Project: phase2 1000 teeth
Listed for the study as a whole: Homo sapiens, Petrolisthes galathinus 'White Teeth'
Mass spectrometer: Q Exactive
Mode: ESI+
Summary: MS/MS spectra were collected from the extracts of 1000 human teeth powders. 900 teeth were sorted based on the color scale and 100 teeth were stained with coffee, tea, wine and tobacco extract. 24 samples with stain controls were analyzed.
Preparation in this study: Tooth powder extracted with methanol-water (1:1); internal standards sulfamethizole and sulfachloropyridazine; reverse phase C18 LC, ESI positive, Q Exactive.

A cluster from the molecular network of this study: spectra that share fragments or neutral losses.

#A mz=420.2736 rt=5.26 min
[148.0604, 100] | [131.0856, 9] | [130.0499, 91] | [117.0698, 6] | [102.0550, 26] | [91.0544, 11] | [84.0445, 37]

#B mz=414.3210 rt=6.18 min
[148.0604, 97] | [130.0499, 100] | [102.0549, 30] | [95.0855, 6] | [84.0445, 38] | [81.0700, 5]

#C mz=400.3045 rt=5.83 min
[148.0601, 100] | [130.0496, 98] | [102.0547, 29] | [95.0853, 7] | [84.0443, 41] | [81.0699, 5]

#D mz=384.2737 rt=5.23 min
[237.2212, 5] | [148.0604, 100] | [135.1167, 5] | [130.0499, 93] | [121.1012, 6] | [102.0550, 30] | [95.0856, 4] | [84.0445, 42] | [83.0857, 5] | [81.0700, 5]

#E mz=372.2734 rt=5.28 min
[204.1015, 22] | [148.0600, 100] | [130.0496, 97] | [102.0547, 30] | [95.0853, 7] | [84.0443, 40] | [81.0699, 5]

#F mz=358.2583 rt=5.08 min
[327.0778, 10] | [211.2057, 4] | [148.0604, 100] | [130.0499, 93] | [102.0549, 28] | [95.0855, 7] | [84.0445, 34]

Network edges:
C = F +C3H6 (42.0462)
B = F +C4H8 (56.0627)
D = F +C2H2 (26.0154)
E = F +CH2 (14.0151)
A = F +C5H2 (62.0153)

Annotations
F: Fragment formulas: 148.0604 C5H10NO4+, 130.0499 C5H8NO3+, 84.0445 C4H6NO+. [M+H]+ of C19H35NO5; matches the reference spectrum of O=C(O)CCC(NC(=O)CCCCCCCCCCCCC)C(=O)O. Chain isomers are possible.
C: Level 2: C22H41NO5 | [M+H]+ | CCCCCCCCCCCCCCCCC(=O)NC(CCC(=O)O)C(=O)O Chain, branch and double-bond positions are not determined.
B: Main product ions: 148.0604 C5H10NO4+, 130.0499 C5H8NO3+. Putatively Glu-C18:0 (C23H43NO5, [M+H]+): CCCCCCCCCCCCCCCCCC(=O)NC(CCC(=O)O)C(=O)O Chain, branch and double-bond positions are not determined.
D: C21H37NO5, seen as [M+H]+: FA 16:1 amide of glutamic acid.
E: Ion C20H38NO5+, likely [M+H]+ of C20H37NO5; structure open. Class: Carboxylic acids and derivatives.
A: Main product ions: 148.0604 C5H10NO4+, 131.0856 C10H11+, 130.0499 C5H8NO3+, 102.0550 C4H8NO2+, 91.0544 C7H7+, 84.0445 C4H6NO+. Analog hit: FA 19:2 amide of glutamic acid | [M+H]+ | delta -4.0313 | -H4. So [M+H]+ of C24H37NO5. Most simply four fewer hydrogens (two more double bonds or rings), position undetermined. The formula is firmer than the structure.
